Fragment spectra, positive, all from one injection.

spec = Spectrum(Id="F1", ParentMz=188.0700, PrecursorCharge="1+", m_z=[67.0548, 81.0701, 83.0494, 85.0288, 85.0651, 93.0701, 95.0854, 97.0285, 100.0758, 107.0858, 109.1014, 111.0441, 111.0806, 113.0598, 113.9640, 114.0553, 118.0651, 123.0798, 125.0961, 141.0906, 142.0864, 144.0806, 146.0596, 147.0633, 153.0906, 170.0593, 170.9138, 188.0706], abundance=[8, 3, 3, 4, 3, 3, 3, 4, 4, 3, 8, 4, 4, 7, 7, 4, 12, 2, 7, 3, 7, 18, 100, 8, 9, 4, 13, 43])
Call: Ion formula C11H10NO2+; adduct and structure open. Eluted at 2.7 min.
Fragment ions: 67.0548 = C5H7+ (loss of C6H3NO2) | 118.0651 = C8H8N+ (loss of C3H2O2) | 144.0806 = C10H10N+ (loss of CO2) | 146.0596 = C9H8NO+ (loss of C2H2O) | 188.0706 = precursor

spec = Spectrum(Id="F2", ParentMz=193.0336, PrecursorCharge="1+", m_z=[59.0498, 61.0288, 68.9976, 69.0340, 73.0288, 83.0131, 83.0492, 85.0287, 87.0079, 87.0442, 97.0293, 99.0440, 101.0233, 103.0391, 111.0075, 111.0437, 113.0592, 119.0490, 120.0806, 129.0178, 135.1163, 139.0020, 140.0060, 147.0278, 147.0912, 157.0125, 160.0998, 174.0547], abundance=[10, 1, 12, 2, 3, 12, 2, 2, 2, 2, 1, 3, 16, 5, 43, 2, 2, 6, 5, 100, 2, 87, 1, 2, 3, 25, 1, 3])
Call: C6H9O7+; most likely C6H8O7 as [M+H]+. No structure assigned. Class: Carboxylic acids and derivatives. Eluted at 2.5 min.
Fragment ions: 59.0498 = C3H7O+ (loss of C3H2O6) | 68.9976 = C3HO2+ (loss of C3H8O5) | 83.0131 = C4H3O2+ (loss of C2H6O5) | 101.0233 = C4H5O3+ (loss of C2H4O4) | 103.0391 = C4H7O3+ (loss of C2H2O4) | 111.0075 = C5H3O3+ (loss of CH6O4) | 129.0178 = C5H5O4+ (loss of CH2O2 + H2O) | 157.0125 = C6H5O5+ (loss of 2 H2O)
Chance of each structure for C6H8O7 [M+H]+: Citric acid, O=C(O)CC(O)(CC(=O)O)C(=O)O, p=44% | 2,3,4,5-tetrahydroxy-6-oxohex-2-enoic acid, O=CC(O)C(O)C(O)=C(O)C(=O)O, p=17% | 2-[(3R)-3,5,5-trihydroxy-2-oxooxolan-3-yl]acetic acid, O=C(O)CC1(O)CC(O)(O)OC1=O, p=5% | 3,5,6-trihydroxy-4-oxooxane-2-carboxylic acid, O=C1C(O)C(O)OC(C(=O)O)C1O, p=5% | none of these, p=29%

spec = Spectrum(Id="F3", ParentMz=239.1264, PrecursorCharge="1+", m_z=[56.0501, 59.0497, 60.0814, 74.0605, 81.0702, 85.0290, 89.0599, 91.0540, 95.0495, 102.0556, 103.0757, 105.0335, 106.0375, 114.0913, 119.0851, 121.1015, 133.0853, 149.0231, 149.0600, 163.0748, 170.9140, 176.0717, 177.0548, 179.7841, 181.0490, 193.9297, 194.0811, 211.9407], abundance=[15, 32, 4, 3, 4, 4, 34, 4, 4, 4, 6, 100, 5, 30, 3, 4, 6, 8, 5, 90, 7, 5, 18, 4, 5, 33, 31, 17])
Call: C13H19O4+; most likely C13H18O4 as [M+H]+. No structure assigned. Eluted at 2.5 min.
Fragment ions: 59.0497 = C3H7O+ (loss of C10H12O3) | 89.0599 = C4H9O2+ (loss of C9H10O2) | 95.0495 = C6H7O+ (loss of C7H12O3) | 103.0757 = C5H11O2+ (loss of C8H8O2) | 105.0335 = C7H5O+ (loss of C6H14O3) | 133.0853 = C6H13O3+ (loss of C7H6O) | 149.0600 = C9H9O2+ (loss of C4H10O2) | 163.0748 = C10H11O2+ (loss of C3H8O2) | 177.0548 = C10H9O3+ (loss of C3H10O) | 181.0490 = C9H9O4+ (loss of C4H10)
Chance of each structure for C13H18O4 [M+H]+: 2-[2-(2-methoxyethoxy)ethoxy]-1-phenylethanone, COCCOCCOCC(=O)c1ccccc1, p=14% | 1-(2-hydroxypropoxy)propan-2-yl benzoate, CC(O)COCC(C)OC(=O)c1ccccc1, p=9% | none of these, p=77%

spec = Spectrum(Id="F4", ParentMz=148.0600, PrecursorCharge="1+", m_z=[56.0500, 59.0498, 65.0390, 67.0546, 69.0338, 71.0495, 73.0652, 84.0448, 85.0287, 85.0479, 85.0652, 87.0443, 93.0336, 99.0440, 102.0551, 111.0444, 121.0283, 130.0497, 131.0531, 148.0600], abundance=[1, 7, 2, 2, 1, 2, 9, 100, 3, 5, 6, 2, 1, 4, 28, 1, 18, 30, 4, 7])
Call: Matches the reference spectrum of glutamic acid. Formula C5H9NO4, ion [M+H]+, structure C(CC(N)C(=O)O)C(=O)O. Belongs to Organic acids and derivatives > Carboxylic acids and derivatives. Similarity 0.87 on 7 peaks. Eluted at 2.3 min.
Fragment ions: 56.0500 = C3H6N+ (loss of C2H4O4) | 84.0448 = C4H6NO+ (loss of CH2O2 + H2O) | 85.0287 = C4H5O2+ (loss of CH5NO2) | 102.0551 = C4H8NO2+ (loss of CH2O2) | 130.0497 = C5H8NO3+ (loss of H2O) | 148.0600 = precursor

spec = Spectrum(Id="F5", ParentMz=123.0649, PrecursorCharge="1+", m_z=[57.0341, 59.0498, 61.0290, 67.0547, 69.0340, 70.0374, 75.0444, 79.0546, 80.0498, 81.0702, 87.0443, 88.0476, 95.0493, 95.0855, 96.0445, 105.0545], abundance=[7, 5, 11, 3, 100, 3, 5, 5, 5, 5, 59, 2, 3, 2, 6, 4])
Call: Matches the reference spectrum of Erythritol. Formula C4H10O4, ion [M+H]+, structure OCC(O)C(O)CO. Belongs to Organooxygen compounds. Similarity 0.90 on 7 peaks. Eluted at 2.6 min.
Fragment ions: 57.0341 = C3H5O+ (loss of CH6O3) | 59.0498 = C3H7O+ (loss of CH2O2 + H2O) | 61.0290 = C2H5O2+ (loss of C2H6O2) | 69.0340 = C4H5O+ (loss of 3 H2O) | 87.0443 = C4H7O2+ (loss of 2 H2O) | 105.0545 = C4H9O3+ (loss of H2O)

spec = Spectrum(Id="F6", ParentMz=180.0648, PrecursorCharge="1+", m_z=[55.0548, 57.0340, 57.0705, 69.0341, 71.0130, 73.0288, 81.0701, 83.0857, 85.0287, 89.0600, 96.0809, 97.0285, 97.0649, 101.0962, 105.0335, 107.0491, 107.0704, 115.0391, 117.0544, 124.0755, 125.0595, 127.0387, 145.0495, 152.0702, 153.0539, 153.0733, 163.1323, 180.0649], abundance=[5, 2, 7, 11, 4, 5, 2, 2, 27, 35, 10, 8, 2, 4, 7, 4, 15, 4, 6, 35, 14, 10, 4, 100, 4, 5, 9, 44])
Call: Ion formula C9H10NO3+; adduct and structure open. Eluted at 2.6 min.
Fragment ions: 55.0548 = C4H7+ (loss of C5H3NO3) | 69.0341 = C4H5O+ (loss of C5H5NO2) | 73.0288 = C3H5O2+ (loss of C6H5NO) | 85.0287 = C4H5O2+ (loss of C5H5NO) | 96.0809 = C6H10N+ (loss of C3O3) | 97.0285 = C5H5O2+ (loss of C4H5NO) | 105.0335 = C7H5O+ (loss of C2H5NO2) | 124.0755 = C7H10NO+ (loss of C2O2) | 125.0595 = C7H9O2+ (loss of C2HNO) | 127.0387 = C6H7O3+ (loss of C3H3N) | 152.0702 = C8H10NO2+ (loss of CO) | 153.0539 = C8H9O3+ (loss of HCN) | 180.0649 = precursor

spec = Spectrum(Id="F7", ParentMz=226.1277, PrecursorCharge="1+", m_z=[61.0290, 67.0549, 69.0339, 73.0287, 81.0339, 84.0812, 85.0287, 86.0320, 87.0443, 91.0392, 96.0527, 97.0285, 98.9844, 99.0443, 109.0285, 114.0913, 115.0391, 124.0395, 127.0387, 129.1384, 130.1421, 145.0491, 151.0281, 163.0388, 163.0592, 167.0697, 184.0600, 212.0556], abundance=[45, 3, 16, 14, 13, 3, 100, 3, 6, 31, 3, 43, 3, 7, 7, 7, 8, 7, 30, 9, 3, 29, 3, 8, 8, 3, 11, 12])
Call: Ion formula C8H20NO6+; adduct and structure open. Class: Organooxygen compounds. Eluted at 2.7 min.
Fragment ions: 61.0290 = C2H5O2+ (loss of C6H15NO4) | 69.0339 = C4H5O+ (loss of C4H15NO5) | 73.0287 = C3H5O2+ (loss of C5H15NO4) | 81.0339 = C5H5O+ (loss of C3H15NO5) | 85.0287 = C4H5O2+ (loss of C4H15NO4) | 87.0443 = C4H7O2+ (loss of C4H13NO4) | 91.0392 = C3H7O3+ (loss of C5H13NO3) | 97.0285 = C5H5O2+ (loss of C3H15NO4) | 99.0443 = C5H7O2+ (loss of C3H13NO4) | 109.0285 = C6H5O2+ (loss of C2H15NO4) | 115.0391 = C5H7O3+ (loss of C3H13NO3) | 127.0387 = C6H7O3+ (loss of C2H13NO3) | 145.0491 = C6H9O4+ (loss of C2H11NO2) | 163.0592 = C6H11O5+ (loss of C2H9NO)

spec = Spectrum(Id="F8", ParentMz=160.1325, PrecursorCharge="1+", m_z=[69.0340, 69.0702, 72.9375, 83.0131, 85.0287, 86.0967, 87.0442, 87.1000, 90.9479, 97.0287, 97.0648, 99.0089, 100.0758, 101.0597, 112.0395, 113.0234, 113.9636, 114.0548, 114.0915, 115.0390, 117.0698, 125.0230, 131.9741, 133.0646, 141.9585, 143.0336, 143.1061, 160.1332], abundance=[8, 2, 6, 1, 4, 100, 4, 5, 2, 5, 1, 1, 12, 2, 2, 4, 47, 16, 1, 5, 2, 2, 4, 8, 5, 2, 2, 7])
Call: Ion formula C8H18NO2+; adduct and structure open. Eluted at 2.3 min.
Fragment ions: 69.0340 = C4H5O+ (loss of C4H13NO) | 85.0287 = C4H5O2+ (loss of C4H13N) | 86.0967 = C5H12N+ (loss of C3H6O2) | 100.0758 = C5H10NO+ (loss of C3H8O) | 160.1332 = precursor

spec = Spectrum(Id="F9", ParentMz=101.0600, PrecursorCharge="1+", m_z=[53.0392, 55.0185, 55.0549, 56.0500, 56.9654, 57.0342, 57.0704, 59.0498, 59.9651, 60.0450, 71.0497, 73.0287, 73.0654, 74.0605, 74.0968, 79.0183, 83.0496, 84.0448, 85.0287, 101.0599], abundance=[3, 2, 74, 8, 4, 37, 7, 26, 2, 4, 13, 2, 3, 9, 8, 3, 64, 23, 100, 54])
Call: C5H9O2+; most likely C5H8O2 as [M+H]+. No structure assigned. Eluted at 2.6 min.
Fragment ions: 55.0549 = C4H7+ (loss of CH2O2) | 57.0342 = C3H5O+ (loss of C2H4O) | 57.0704 = C4H9+ (loss of CO2) | 59.0498 = C3H7O+ (loss of C2H2O) | 71.0497 = C4H7O+ (loss of CH2O) | 83.0496 = C5H7O+ (loss of H2O) | 85.0287 = C4H5O2+ (loss of CH4) | 101.0599 = precursor
Chance of each structure for C5H8O2 [M+H]+: Acetylacetone, CC(=O)CC(C)=O, p=35% | 4-Oxopentanal, CC(=O)CCC=O, p=10% | Glutaraldehyde, O=CCCCC=O, p=9% | none of these, p=46%

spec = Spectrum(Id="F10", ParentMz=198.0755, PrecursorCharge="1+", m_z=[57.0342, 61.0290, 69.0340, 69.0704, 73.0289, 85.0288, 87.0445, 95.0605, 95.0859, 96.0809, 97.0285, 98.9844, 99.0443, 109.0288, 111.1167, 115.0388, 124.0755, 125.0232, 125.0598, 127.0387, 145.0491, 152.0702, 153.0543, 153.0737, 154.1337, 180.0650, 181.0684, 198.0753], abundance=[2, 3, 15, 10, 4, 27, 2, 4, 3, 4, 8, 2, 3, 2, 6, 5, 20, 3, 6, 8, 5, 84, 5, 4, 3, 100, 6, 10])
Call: C9H12NO4+; most likely C9H11NO4 as [M+H]+. No structure assigned. Eluted at 2.4 min.
Fragment ions: 69.0340 = C4H5O+ (loss of C5H7NO3) | 69.0704 = C5H9+ (loss of C4H3NO4) | 85.0288 = C4H5O2+ (loss of C5H7NO2) | 97.0285 = C5H5O2+ (loss of C4H7NO2) | 115.0388 = C5H7O3+ (loss of C4H5NO) | 124.0755 = C7H10NO+ (loss of C2H2O3) | 125.0598 = C7H9O2+ (loss of C2H3NO2) | 127.0387 = C6H7O3+ (loss of C3H5NO) | 145.0491 = C6H9O4+ (loss of C3H3N) | 152.0702 = C8H10NO2+ (loss of CH2O2) | 153.0543 = C8H9O3+ (loss of CH3NO) | 180.0650 = C9H10NO3+ (loss of H2O) | 198.0753 = precursor

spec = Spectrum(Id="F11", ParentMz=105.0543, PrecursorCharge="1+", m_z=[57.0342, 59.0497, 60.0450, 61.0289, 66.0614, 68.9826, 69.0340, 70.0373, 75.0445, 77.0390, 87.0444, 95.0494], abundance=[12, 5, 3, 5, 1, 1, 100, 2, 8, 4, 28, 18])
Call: Ion formula C4H9O3+; adduct and structure open. Eluted at 2.6 min.
Fragment ions: 57.0342 = C3H5O+ (loss of CH4O2) | 59.0497 = C3H7O+ (loss of CH2O2) | 61.0289 = C2H5O2+ (loss of C2H4O) | 69.0340 = C4H5O+ (loss of 2 H2O) | 75.0445 = C3H7O2+ (loss of CH2O) | 87.0444 = C4H7O2+ (loss of H2O)

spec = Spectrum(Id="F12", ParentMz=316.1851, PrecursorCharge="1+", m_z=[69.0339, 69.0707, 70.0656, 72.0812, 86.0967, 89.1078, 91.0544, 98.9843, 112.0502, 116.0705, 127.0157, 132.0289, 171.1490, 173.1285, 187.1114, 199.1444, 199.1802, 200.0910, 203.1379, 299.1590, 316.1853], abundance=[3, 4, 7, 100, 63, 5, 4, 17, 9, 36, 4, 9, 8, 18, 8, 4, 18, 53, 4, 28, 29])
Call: C14H26N3O5+; most likely C14H25N3O5 as [M+H]+. No structure assigned. Class: Carboxylic acids and derivatives. Eluted at 2.6 min.
Fragment ions: 70.0656 = C4H8N+ | 72.0812 = C4H10N+ | 86.0967 = C5H12N+ | 89.1078 = C4H13N2+ | 91.0544 = C7H7+ | 112.0502 = C4H6N3O+ | 116.0705 = C5H10NO2+ | 132.0289 = C4H6NO4+ (loss of C10H20N2O) | 171.1490 = C9H19N2O+ (loss of C5H7NO4) | 173.1285 = C8H17N2O2+ (loss of C6H9NO3) | 187.1114 = C13H15O+ (loss of CH11N3O4) | 199.1802 = C11H23N2O+ (loss of C3H3NO4) | 200.0910 = C9H14NO4+ (loss of C5H12N2O) | 299.1590 = C14H23N2O5+ (loss of NH3) | 316.1853 = precursor
Chance of each structure for C14H25N3O5 [M+H]+: CC(C)CC(NC(=O)C1OC1C(=O)O)C(=O)NCCCCN, p=37% | CCC(C)C(NC(=O)C1OC1C(=O)O)C(=O)NCCCCN, p=11% | none of these, p=52%

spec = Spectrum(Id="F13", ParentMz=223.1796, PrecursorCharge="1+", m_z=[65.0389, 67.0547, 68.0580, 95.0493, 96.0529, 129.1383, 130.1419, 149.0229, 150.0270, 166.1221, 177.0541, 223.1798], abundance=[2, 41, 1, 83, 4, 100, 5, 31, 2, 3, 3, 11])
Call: C13H23N2O+; most likely C13H22N2O as [M+H]+. No structure assigned. Eluted at 2.5 min.
Fragment ions: 67.0547 = C5H7+ (loss of C8H16N2O) | 95.0493 = C6H7O+ (loss of C7H16N2) | 129.1383 = C7H17N2+ (loss of C6H6O) | 223.1798 = precursor
Chance of each structure for C13H22N2O [M+H]+: Nigragillin, CC=CC=CC(=O)N1CC(C)N(C)CC1C, p=28% | 1-(2,4,6-trimethylpiperazin-1-yl)hexa-2,4-dien-1-one, CC=CC=CC(=O)N1C(C)CN(C)CC1C, p=10% | none of these, p=62%

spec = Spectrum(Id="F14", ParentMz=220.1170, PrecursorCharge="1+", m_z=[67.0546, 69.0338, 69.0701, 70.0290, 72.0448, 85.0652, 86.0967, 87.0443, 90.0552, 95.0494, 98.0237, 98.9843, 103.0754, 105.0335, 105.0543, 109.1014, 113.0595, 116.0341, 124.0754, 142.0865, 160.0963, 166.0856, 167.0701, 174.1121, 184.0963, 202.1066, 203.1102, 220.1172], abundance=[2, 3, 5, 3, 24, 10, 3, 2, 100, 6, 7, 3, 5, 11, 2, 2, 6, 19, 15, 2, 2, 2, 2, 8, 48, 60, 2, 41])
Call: [M+H]+, C9H17NO5, CC(C)(CO)C(O)C(=O)NCCC(=O)O, pantothenic acid [level 2]. Class: Organooxygen compounds. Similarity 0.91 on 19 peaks. Eluted at 2.5 min.
Fragment ions: 67.0546 = C5H7+ (loss of C4H11NO5) | 69.0701 = C5H9+ (loss of C4H9NO5) | 70.0290 = C3H4NO+ (loss of C6H14O4) | 72.0448 = C3H6NO+ (loss of C6H12O4) | 85.0652 = C5H9O+ (loss of C4H9NO4) | 90.0552 = C3H8NO2+ (loss of C6H10O3) | 95.0494 = C6H7O+ (loss of C3H11NO4) | 98.0237 = C4H4NO2+ (loss of C5H14O3) | 103.0754 = C5H11O2+ (loss of C4H7NO3) | 113.0595 = C6H9O2+ (loss of C3H9NO3) | 116.0341 = C4H6NO3+ (loss of C5H12O2) | 124.0754 = C7H10NO+ (loss of C2H8O4) | 142.0865 = C7H12NO2+ (loss of C2H6O3) | 160.0963 = C7H14NO3+ (loss of C2H4O2) | 174.1121 = C8H16NO3+ (loss of CH2O2) | 184.0963 = C9H14NO3+ (loss of 2 H2O) | 202.1066 = C9H16NO4+ (loss of H2O) | 220.1172 = precursor

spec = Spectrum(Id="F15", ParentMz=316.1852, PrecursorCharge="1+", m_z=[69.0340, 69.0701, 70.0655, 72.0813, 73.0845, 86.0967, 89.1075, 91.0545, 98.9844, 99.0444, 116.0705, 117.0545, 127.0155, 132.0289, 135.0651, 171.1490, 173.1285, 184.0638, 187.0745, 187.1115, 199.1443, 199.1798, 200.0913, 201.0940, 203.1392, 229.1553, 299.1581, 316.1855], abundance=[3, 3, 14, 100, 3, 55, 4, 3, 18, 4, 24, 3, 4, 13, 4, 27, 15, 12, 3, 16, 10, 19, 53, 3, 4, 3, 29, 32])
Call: C14H26N3O5+; most likely C14H25N3O5 as [M+H]+. No structure assigned. Class: Carboxylic acids and derivatives. Eluted at 2.4 min.
Fragment ions: 70.0655 = C4H8N+ | 72.0813 = C4H10N+ | 86.0967 = C5H12N+ | 89.1075 = C4H13N2+ | 116.0705 = C5H10NO2+ | 132.0289 = C4H6NO4+ (loss of C10H20N2O) | 171.1490 = C9H19N2O+ (loss of C5H7NO4) | 173.1285 = C8H17N2O2+ (loss of C6H9NO3) | 184.0638 = C11H8N2O+• | 187.1115 = C13H15O+ (loss of CH11N3O4) | 199.1443 = C10H19N2O2+ (loss of C4H7NO3) | 199.1798 = C11H23N2O+ (loss of C3H3NO4) | 200.0913 = C9H14NO4+ (loss of C5H12N2O) | 203.1392 = C9H19N2O3+ (loss of C5H7NO2) | 316.1855 = precursor
Chance of each structure for C14H25N3O5 [M+H]+: CC(C)CC(NC(=O)C1OC1C(=O)O)C(=O)NCCCCN, p=18% | CCC(C)C(NC(=O)C1OC1C(=O)O)C(=O)NCCCCN, p=16% | none of these, p=66%

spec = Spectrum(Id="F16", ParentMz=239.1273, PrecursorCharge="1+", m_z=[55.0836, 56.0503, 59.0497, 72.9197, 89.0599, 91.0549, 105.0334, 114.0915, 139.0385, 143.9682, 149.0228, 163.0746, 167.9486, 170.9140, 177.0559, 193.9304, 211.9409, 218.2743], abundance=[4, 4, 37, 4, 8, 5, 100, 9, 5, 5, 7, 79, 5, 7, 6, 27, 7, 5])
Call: C13H19O4+; most likely C13H18O4 as [M+H]+. No structure assigned. Eluted at 2.7 min.
Fragment ions: 59.0497 = C3H7O+ (loss of C10H12O3) | 89.0599 = C4H9O2+ (loss of C9H10O2) | 91.0549 = C7H7+ (loss of C6H12O4) | 105.0334 = C7H5O+ (loss of C6H14O3) | 139.0385 = C7H7O3+ (loss of C6H12O) | 163.0746 = C10H11O2+ (loss of C3H8O2)
Chance of each structure for C13H18O4 [M+H]+: 2-[2-(2-methoxyethoxy)ethoxy]-1-phenylethanone, COCCOCCOCC(=O)c1ccccc1, p=14% | 1-(2-hydroxypropoxy)propan-2-yl benzoate, CC(O)COCC(C)OC(=O)c1ccccc1, p=9% | none of these, p=77%

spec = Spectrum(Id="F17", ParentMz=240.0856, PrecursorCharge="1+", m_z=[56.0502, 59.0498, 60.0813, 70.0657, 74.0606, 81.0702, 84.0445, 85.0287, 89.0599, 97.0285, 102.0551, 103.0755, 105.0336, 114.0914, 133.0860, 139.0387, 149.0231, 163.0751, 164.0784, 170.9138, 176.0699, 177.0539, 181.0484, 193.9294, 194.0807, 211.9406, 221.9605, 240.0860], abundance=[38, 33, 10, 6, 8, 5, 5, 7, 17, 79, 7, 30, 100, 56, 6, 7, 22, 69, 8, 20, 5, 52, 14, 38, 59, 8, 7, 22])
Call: C11H14NO5+; most likely C11H13NO5 as [M+H]+. No structure assigned. Eluted at 2.4 min.
Fragment ions: 56.0502 = C3H6N+ (loss of C8H8O5) | 59.0498 = C3H7O+ (loss of C8H7NO4) | 60.0813 = C3H10N+ (loss of C8H4O5) | 70.0657 = C4H8N+ (loss of C7H6O5) | 74.0606 = C3H8NO+ (loss of C8H6O4) | 81.0702 = C6H9+ (loss of C5H5NO5) | 84.0445 = C4H6NO+ (loss of C7H8O4) | 85.0287 = C4H5O2+ (loss of C7H9NO3) | 89.0599 = C4H9O2+ (loss of C7H5NO3) | 97.0285 = C5H5O2+ (loss of C6H9NO3) | 102.0551 = C4H8NO2+ (loss of C7H6O3) | 103.0755 = C5H11O2+ (loss of C6H3NO3) | 105.0336 = C7H5O+ (loss of C4H9NO4) | 139.0387 = C7H7O3+ (loss of C4H7NO2) | 149.0231 = C8H5O3+ (loss of C3H9NO2) | 163.0751 = C10H11O2+ (loss of CH3NO3) | 176.0699 = C10H10NO2+ (loss of CH2O2 + H2O) | 177.0539 = C10H9O3+ (loss of CH5NO2) | 181.0484 = C9H9O4+ (loss of C2H5NO) | 194.0807 = C10H12NO3+ (loss of CH2O2) | 240.0860 = precursor

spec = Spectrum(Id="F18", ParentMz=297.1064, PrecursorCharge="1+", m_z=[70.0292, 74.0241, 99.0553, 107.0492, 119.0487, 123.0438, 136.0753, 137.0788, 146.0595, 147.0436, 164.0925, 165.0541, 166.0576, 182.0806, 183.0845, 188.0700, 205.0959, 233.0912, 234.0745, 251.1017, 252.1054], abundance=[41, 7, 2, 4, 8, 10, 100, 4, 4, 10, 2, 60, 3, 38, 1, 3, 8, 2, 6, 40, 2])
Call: Ion formula C13H17N2O6+; adduct and structure open. Eluted at 2.4 min.
Fragment ions: 70.0292 = C3H4NO+ | 74.0241 = C2H4NO2+ | 119.0487 = C8H7O+ (loss of C5H10N2O5) | 123.0438 = C7H7O2+ (loss of C6H10N2O4) | 136.0753 = C8H10NO+ (loss of C5H7NO5) | 147.0436 = C9H7O2+ (loss of C4H10N2O4) | 165.0541 = C9H9O3+ (loss of C4H8N2O3) | 182.0806 = C9H12NO3+ (loss of C4H5NO3) | 251.1017 = C12H15N2O4+ (loss of CH2O2)

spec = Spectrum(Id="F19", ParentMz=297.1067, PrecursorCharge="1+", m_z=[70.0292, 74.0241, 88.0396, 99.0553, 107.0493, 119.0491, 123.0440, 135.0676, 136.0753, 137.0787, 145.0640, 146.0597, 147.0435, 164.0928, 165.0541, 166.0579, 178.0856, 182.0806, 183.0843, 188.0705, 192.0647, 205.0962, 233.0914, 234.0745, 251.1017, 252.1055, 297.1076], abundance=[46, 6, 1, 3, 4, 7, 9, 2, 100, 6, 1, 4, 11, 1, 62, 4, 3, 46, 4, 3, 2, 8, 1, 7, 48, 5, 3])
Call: Ion formula C13H17N2O6+; adduct and structure open. Eluted at 2.5 min.
Fragment ions: 70.0292 = C3H4NO+ | 74.0241 = C2H4NO2+ | 107.0493 = C7H7O+ (loss of C6H10N2O5) | 119.0491 = C8H7O+ (loss of C5H10N2O5) | 123.0440 = C7H7O2+ (loss of C6H10N2O4) | 136.0753 = C8H10NO+ (loss of C5H7NO5) | 146.0597 = C9H8NO+ (loss of C4H9NO5) | 147.0435 = C9H7O2+ (loss of C4H10N2O4) | 165.0541 = C9H9O3+ (loss of C4H8N2O3) | 182.0806 = C9H12NO3+ (loss of C4H5NO3) | 205.0962 = C11H13N2O2+ (loss of C2H4O4) | 251.1017 = C12H15N2O4+ (loss of CH2O2) | 297.1076 = precursor

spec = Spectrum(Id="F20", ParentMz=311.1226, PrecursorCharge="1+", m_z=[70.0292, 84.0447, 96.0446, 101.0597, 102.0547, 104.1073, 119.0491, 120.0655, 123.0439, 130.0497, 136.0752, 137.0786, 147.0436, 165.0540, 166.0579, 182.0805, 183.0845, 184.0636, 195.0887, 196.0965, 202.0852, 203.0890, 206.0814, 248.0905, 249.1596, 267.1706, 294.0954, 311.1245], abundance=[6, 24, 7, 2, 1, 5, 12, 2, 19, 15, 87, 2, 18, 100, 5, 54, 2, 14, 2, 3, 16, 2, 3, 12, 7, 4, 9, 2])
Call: C14H18N2O6, seen as [M+H]+. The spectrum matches Glutamyltyrosine, NC(CCC(=O)NC(Cc1ccc(O)cc1)C(=O)O)C(=O)O (MSI level 2). (Organic acids and derivatives / Carboxylic acids and derivatives). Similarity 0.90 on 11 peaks. Eluted at 2.7 min.
Fragment ions: 84.0447 = C4H6NO+ | 102.0547 = C4H8NO2+ | 119.0491 = C8H7O+ (loss of C6H12N2O5) | 123.0439 = C7H7O2+ (loss of C7H12N2O4) | 130.0497 = C5H8NO3+ (loss of C9H11NO3) | 136.0752 = C8H10NO+ tyrosine immonium | 147.0436 = C9H7O2+ (loss of C5H12N2O4) | 165.0540 = C9H9O3+ (loss of C5H10N2O3) | 182.0805 = C9H12NO3+ (loss of C5H7NO3) | 202.0852 = C12H12NO2+ (loss of C2H7NO4) | 248.0905 = C13H14NO4+ (loss of CH5NO2) | 311.1245 = precursor

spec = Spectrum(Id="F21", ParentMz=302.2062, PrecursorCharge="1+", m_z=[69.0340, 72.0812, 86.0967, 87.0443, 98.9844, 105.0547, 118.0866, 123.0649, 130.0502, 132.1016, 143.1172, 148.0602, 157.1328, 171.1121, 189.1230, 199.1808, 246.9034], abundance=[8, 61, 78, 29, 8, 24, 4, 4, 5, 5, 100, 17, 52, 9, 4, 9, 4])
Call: C14H28N3O4+; most likely C14H27N3O4 as [M+H]+. No structure assigned. Eluted at 2.5 min.
Fragment ions: 69.0340 = C4H5O+ | 72.0812 = C4H10N+ | 86.0967 = C5H12N+ | 87.0443 = C4H7O2+ | 105.0547 = C4H9O3+ (loss of C10H19N3O) | 123.0649 = C4H11O4+ (loss of C10H17N3) | 130.0502 = C5H8NO3+ (loss of C9H20N2O) | 132.1016 = C6H14NO2+ (loss of C8H14N2O2) | 143.1172 = C7H15N2O+ (loss of C7H13NO3) | 148.0602 = C5H10NO4+ (loss of C9H18N2) | 157.1328 = C8H17N2O+ (loss of C6H11NO3) | 171.1121 = C8H15N2O2+ (loss of C6H13NO2) | 189.1230 = C8H17N2O3+ (loss of C6H11NO) | 199.1808 = C11H23N2O+ (loss of C3H5NO3)

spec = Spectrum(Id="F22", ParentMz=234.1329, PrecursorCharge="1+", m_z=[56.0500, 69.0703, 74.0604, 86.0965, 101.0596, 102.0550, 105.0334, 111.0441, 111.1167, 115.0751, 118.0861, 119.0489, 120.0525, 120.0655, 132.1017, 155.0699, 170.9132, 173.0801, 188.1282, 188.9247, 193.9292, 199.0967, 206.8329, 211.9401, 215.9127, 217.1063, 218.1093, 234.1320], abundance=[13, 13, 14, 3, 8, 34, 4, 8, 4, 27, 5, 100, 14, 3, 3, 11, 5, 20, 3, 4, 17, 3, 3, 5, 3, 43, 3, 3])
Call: C10H20NO5+; most likely C10H19NO5 as [M+H]+. No structure assigned. Class: Carboxylic acids and derivatives. Eluted at 2.6 min.
Fragment ions: 56.0500 = C3H6N+ (loss of C7H14O5) | 69.0703 = C5H9+ (loss of C5H11NO5) | 74.0604 = C3H8NO+ (loss of C7H12O4) | 101.0596 = C5H9O2+ (loss of C5H11NO3) | 102.0550 = C4H8NO2+ (loss of C6H12O3) | 105.0334 = C7H5O+ (loss of C3H15NO4) | 111.0441 = C6H7O2+ (loss of C4H13NO3) | 111.1167 = C8H15+ (loss of C2H5NO5) | 115.0751 = C6H11O2+ (loss of C4H9NO3) | 118.0861 = C5H12NO2+ (loss of C5H8O3) | 119.0489 = C8H7O+ (loss of C2H13NO4) | 155.0699 = C8H11O3+ (loss of C2H9NO2) | 173.0801 = C8H13O4+ (loss of C2H7NO) | 217.1063 = C10H17O5+ (loss of NH3) | 234.1320 = precursor

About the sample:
Organisms in the study include: Bacteria, Fungi
Instrument: Q Exactive Plus
Study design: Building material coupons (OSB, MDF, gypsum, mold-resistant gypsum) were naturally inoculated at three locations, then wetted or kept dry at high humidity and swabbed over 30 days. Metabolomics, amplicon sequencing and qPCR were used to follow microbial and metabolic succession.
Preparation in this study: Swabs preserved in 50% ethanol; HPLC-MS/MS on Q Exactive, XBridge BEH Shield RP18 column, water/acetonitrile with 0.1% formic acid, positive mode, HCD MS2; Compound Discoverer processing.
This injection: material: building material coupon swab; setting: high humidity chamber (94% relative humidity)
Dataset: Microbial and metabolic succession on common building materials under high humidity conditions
